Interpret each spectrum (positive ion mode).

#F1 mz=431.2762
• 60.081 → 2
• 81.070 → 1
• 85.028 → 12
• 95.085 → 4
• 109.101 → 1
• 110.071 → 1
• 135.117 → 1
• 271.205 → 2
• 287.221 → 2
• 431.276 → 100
cholic acid, CC(CCC(=O)O)C1CCC2C3C(O)CC4CC(O)CCC4(C)C3CC(O)C12C or a close isomer (C24H40O5, [M+Na]+). This ion alone may not settle the call. Observed at 5.0 min.
Peaks: 81.070: C6H9+; 85.028: C4H5O2+; 95.085: C7H11+; 109.101: C8H13+; 135.117: C10H15+; 271.205: C19H27O+; 287.221: C16H31O4+; 431.276: C24H40NaO5+ precursor

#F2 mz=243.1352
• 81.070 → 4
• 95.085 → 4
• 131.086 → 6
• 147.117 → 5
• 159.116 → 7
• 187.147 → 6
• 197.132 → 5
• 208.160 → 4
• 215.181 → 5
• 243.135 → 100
Ion formula C14H20NaO2+; adduct and structure open. This ion alone may not settle the call. Observed at 6.1 min.
Peaks: 81.070: C6H9+; 95.085: C7H11+; 131.086: C10H11+; 147.117: C11H15+ (C3H5NaO2 lost); 159.116: C12H15+ (C2H5NaO2 lost); 243.135: C14H20NaO2+ precursor

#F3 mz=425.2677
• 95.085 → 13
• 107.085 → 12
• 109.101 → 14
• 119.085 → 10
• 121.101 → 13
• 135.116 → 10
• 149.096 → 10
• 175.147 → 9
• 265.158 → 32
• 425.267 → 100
Ion formula C27H37O4+; adduct and structure open. Observed at 6.0 min.
Peaks: 95.085: C7H11+; 107.085: C8H11+; 109.101: C8H13+; 119.085: C9H11+; 121.101: C9H13+; 135.116: C10H15+; 149.096: C10H13O+; 175.147: C13H19+; 265.158: C19H21O+; 425.267: C27H37O4+ precursor

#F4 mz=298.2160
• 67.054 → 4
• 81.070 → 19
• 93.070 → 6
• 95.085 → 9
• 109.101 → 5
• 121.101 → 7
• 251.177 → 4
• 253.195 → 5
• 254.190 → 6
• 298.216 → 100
Ion formula C20H28NO+; adduct and structure open. Observed at 4.9 min.
Peaks: 67.054: C5H7+; 81.070: C6H9+; 93.070: C7H9+; 95.085: C7H11+; 109.101: C8H13+; 121.101: C9H13+; 253.195: C19H25+ (CH3NO lost); 254.190: C18H24N+ (C2H4O lost); 298.216: C20H28NO+ precursor
Candidates for C20H27NO [M+H]+, with the chance of each: CC12CCCC=C1CCC1C2=CCC2(C)C1CCC2(O)C#N, p=0.20; [C-]#[N+]C1=CC2(C)C(CCC3C4CCCC4(C)CCC32)CC1=O, p=0.10; CC12CCCC1C1CCC3CC(=O)C(C#N)=CC3(C)C1CC2, p=0.06; something else, p=0.64

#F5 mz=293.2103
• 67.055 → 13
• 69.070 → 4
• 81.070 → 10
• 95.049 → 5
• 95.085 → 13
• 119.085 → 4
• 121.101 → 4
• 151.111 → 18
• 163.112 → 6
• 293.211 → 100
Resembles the [M+H-H2O]+ spectrum of FA 18:3;O (m/z 277.2162); the precursor differs by +O. That gives C18H29O3+. The scaffold is a hypothesis. Observed at 6.8 min.
Peaks: 67.055: C5H7+; 69.070: C5H9+; 81.070: C6H9+; 95.049: C6H7O+; 95.085: C7H11+; 119.085: C9H11+; 121.101: C9H13+; 151.111: C10H15O+; 163.112: C11H15O+; 293.211: C18H29O3+ precursor

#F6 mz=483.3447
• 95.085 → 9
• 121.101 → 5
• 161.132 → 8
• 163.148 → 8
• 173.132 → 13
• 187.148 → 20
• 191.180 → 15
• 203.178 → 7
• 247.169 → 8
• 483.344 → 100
Ion formula C31H47O4+; adduct and structure open. Observed at 6.8 min.
Peaks: 95.085: C7H11+; 121.101: C9H13+; 161.132: C12H17+; 163.148: C12H19+; 173.132: C13H17+; 187.148: C14H19+; 191.180: C14H23+; 247.169: C16H23O2+; 483.344: C31H47O4+ precursor

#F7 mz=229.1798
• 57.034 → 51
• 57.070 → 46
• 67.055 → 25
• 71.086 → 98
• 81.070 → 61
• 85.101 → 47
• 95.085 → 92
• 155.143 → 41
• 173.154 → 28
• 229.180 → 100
[M+H-H2O]+ of MG 10:0, C13H26O4. Observed at 4.7 min.
Peaks: 57.034: C3H5O+; 57.070: C4H9+; 67.055: C5H7+; 71.086: C5H11+; 81.070: C6H9+; 85.101: C6H13+; 95.085: C7H11+; 155.143: C10H19O+ (C3H6O2 lost); 173.154: C10H21O2+ (C3H4O lost); 229.180: C13H25O3+ precursor

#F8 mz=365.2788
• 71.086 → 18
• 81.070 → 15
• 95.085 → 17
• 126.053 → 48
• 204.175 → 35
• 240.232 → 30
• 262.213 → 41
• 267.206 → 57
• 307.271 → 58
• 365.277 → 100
Ion formula C19H38N2NaO3+; adduct and structure open. This ion alone may not settle the call. Observed at 4.9 min.
Peaks: 71.086: C5H11+; 81.070: C6H9+; 95.085: C7H11+; 126.053: C4H9NNaO2+; 240.232: C15H30NO+; 262.213: C15H29NNaO+; 267.206: C15H27N2O2+ (C4H11NaO lost); 307.271: C17H36N2NaO+ (C2H2O2 lost); 365.277: C19H38N2NaO3+ precursor

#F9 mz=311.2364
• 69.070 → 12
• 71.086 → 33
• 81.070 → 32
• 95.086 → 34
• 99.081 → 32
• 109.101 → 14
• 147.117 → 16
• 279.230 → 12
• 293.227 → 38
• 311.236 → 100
Ion formula C22H31O+; adduct and structure open. Observed at 7.7 min.
Peaks: 69.070: C5H9+; 71.086: C5H11+; 81.070: C6H9+; 95.086: C7H11+; 99.081: C6H11O+; 109.101: C8H13+; 147.117: C11H15+; 293.227: C22H29+ (H2O lost); 311.236: C22H31O+ precursor

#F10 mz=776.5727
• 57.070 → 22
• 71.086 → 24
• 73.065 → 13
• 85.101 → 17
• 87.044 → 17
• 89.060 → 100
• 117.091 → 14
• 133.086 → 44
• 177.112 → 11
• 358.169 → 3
Ion C38H82NO14+, likely [M+NH4]+ of C38H78O14; structure open. Observed at 7.0 min.
Peaks: 57.070: C4H9+; 71.086: C5H11+; 73.065: C4H9O+; 85.101: C6H13+; 87.044: C4H7O2+; 89.060: C4H9O2+; 117.091: C6H13O2+; 133.086: C6H13O3+; 177.112: C8H17O4+
Candidates for C38H78O14 [M+NH4]+, with the chance of each: CCCCCCCCCCCCOCCOCCOCCOCCOCCOCCOCCOCCOCCOCCOCCOCCOCCO, p=0.47; something else, p=0.53

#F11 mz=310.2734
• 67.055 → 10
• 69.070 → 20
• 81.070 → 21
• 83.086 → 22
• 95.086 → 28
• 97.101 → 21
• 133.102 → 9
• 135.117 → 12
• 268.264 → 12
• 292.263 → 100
Ion formula C19H36NO2+; adduct and structure open. Observed at 7.0 min.
Peaks: 67.055: C5H7+; 69.070: C5H9+; 81.070: C6H9+; 83.086: C6H11+; 95.086: C7H11+; 97.101: C7H13+; 133.102: C10H13+; 135.117: C10H15+; 268.264: C17H34NO+ (C2H2O lost); 292.263: C19H34NO+ (H2O lost)

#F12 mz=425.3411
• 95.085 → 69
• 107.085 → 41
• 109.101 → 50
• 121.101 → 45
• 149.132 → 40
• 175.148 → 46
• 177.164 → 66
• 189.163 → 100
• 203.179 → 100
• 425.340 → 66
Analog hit: 3-Hydroxy-11-ursen-28,13-olide | CC1CCC23CCC4(C)C5(C)CCC6C(C)(C)C(O)CCC6(C)C5C=CC4(OC2=O)C3C1C | [M+H-H2O]+ | delta -12.0000 | -C. Ion formula C29H45O2+. The scaffold is a hypothesis. Observed at 7.2 min.
Peaks: 95.085: C7H11+; 107.085: C8H11+; 109.101: C8H13+; 121.101: C9H13+; 149.132: C11H17+; 175.148: C13H19+; 177.164: C13H21+; 189.163: C14H21+; 203.179: C15H23+; 425.340: C29H45O2+ precursor

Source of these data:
Source: Mus musculus
MS platform: Q Exactive
Sample: sleep: ad libitum; strain: C57BL/6N; extract: methanol-water (1:1); treatment: MV; material: stool; method: C18 reverse phase, positive mode, Q Exactive; latitude and longitude as deposited: 42.06 N, 87.67 W; time: surgery
Data set: ONR Primary - Stool
Tags: sleep, GNPS, ONR, Stool, Metabolomics
MassIVE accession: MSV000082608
